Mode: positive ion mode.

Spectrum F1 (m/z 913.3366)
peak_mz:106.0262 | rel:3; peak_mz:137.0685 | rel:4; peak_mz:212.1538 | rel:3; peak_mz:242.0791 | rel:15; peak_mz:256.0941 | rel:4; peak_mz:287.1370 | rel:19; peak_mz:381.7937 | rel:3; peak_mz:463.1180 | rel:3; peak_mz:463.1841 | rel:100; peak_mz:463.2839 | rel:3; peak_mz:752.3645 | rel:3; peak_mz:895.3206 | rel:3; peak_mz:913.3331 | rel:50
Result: No confident match or formula. It comes off at 3.5 min.

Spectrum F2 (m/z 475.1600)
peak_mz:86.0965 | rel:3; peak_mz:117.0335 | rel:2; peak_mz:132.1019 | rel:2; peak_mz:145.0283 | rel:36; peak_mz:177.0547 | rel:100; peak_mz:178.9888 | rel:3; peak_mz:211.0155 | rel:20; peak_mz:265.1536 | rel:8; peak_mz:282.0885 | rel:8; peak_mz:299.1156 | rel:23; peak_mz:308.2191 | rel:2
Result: No annotation. It comes off at 3.6 min.

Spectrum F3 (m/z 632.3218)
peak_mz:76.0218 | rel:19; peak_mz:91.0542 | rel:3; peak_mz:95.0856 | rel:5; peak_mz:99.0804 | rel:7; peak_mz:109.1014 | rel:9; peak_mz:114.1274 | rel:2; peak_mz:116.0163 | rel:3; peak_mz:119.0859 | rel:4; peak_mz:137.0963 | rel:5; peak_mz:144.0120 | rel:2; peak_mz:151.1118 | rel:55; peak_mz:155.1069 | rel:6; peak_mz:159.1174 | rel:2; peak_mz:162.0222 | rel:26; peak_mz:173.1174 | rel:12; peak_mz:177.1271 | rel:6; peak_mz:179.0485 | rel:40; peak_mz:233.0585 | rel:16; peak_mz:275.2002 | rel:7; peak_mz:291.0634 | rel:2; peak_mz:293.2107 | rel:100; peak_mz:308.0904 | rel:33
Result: Main product ions: 293.2107 C18H29O3+, 173.1174 C9H17O3+, 162.0222 C5H8NO3S+, 151.1118 C10H15O+, 109.1014 C8H13+, 76.0218 C2H6NS+. Composition C29H50N3O10S+; not identified further. Class: Carboxylic acids and derivatives. It comes off at 3.6 min.

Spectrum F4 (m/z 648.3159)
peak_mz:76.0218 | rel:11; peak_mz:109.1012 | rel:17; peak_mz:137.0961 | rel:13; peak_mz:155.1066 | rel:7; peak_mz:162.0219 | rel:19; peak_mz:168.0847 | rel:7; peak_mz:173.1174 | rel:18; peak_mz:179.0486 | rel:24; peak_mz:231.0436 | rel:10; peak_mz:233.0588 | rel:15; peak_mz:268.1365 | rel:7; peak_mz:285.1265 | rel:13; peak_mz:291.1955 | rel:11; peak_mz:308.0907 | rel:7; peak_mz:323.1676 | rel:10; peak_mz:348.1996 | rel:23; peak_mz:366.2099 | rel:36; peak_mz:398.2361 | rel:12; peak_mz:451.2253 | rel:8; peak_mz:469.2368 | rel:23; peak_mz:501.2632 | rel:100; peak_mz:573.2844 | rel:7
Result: Unknown. It comes off at 3.7 min.

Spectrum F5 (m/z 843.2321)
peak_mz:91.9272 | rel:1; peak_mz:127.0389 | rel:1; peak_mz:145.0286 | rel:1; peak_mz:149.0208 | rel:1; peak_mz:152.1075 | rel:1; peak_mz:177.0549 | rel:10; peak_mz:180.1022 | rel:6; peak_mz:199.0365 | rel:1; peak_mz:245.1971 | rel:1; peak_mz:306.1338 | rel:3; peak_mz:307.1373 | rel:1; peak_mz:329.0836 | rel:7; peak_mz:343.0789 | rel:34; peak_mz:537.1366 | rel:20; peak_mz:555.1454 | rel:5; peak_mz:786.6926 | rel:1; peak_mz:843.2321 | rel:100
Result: Main product ions: 343.0789 C16H16NaO7+, 177.0549 C10H9O3+. [M+Na]+ of C38H44O20: Smiglaside C (Not validated), COc1cc(C=CC(=O)OCC2OC(CO)(OC3OC(COC(C)=O)C(OC(C)=O)C(O)C3OC(C)=O)C(OC(=O)C=Cc3ccc(O)c(OC)c3)C2O)ccc1O, or an isomer much like it. Class: Carboxylic acids and derivatives. It comes off at 3.7 min.
Possible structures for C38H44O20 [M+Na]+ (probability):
- Smiglaside C (Not validated), COc1cc(C=CC(=O)OCC2OC(CO)(OC3OC(COC(C)=O)C(OC(C)=O)C(O)C3OC(C)=O)C(OC(=O)C=Cc3ccc(O)c(OC)c3)C2O)ccc1O: 0.41
- COc1cc(C=CC(=O)OCC2OC(COC(C)=O)(OC3OC(COC(C)=O)C(O)C(O)C3OC(C)=O)C(OC(=O)C=Cc3ccc(O)c(OC)c3)C2O)ccc1O: 0.04
- other: 0.55

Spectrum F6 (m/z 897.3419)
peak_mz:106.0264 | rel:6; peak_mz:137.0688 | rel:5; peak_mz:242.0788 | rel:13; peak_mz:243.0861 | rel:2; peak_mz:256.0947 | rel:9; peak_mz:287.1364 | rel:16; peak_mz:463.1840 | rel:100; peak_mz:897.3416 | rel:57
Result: Unassigned. It comes off at 3.8 min.

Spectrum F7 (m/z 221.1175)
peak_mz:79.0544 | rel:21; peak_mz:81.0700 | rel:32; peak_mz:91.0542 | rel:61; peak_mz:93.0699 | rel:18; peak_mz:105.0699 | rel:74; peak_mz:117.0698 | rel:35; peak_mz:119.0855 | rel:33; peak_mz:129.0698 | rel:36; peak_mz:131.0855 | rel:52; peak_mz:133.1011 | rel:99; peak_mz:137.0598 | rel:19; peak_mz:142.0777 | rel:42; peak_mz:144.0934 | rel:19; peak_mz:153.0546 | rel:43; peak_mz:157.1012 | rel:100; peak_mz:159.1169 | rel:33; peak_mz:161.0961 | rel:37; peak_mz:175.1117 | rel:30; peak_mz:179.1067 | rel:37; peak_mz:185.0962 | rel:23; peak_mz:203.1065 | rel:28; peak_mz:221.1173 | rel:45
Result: Main product ions: 157.1012 C12H13+, 133.1011 C10H13+, 105.0699 C8H9+. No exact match. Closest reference: 10,12-dihydroxy-9-methyl-4,13-dimethylene-6-oxatricyclo[7.4.0.0<3,7>]tridecan- 5-one, C=C1C(=O)OC2CC3(C)C(O)CC(O)C(=C)C3CC12 ([M+H-H2O]+ 247.1329), shifted by -26.0157 (-C2H2). Ion formula C13H17O3+. The formula is firmer than the structure. It comes off at 3.8 min.

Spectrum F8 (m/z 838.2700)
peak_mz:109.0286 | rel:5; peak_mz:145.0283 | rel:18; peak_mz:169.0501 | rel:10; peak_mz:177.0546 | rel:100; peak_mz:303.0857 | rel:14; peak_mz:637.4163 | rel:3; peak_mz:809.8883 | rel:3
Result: Assigned ions: 177.0546 C10H9O3+, 145.0283 C9H5O2+. [M+NH4]+ of C38H44O20: Smiglaside C (Not validated), COc1cc(C=CC(=O)OCC2OC(CO)(OC3OC(COC(C)=O)C(OC(C)=O)C(O)C3OC(C)=O)C(OC(=O)C=Cc3ccc(O)c(OC)c3)C2O)ccc1O, or an isomer much like it. Class: Carboxylic acids and derivatives. It comes off at 3.9 min.
Possible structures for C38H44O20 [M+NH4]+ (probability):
- Smiglaside C (Not validated), COc1cc(C=CC(=O)OCC2OC(CO)(OC3OC(COC(C)=O)C(OC(C)=O)C(O)C3OC(C)=O)C(OC(=O)C=Cc3ccc(O)c(OC)c3)C2O)ccc1O: 0.35
- COc1cc(C=CC(=O)OCC2OC(COC(C)=O)(OC3OC(COC(C)=O)C(O)C(O)C3O)C(OC(=O)C=Cc3ccc(O)c(OC)c3)C2OC(C)=O)ccc1O: 0.03
- other: 0.62

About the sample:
Organism or sample type: Zea mays
Mass spectrometer: Q-Exactive
Preparation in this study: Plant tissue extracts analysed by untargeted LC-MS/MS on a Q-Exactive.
This injection: material: seed; treatment: uninoculated control; time: time point T3
Project: Corn Time Laps II
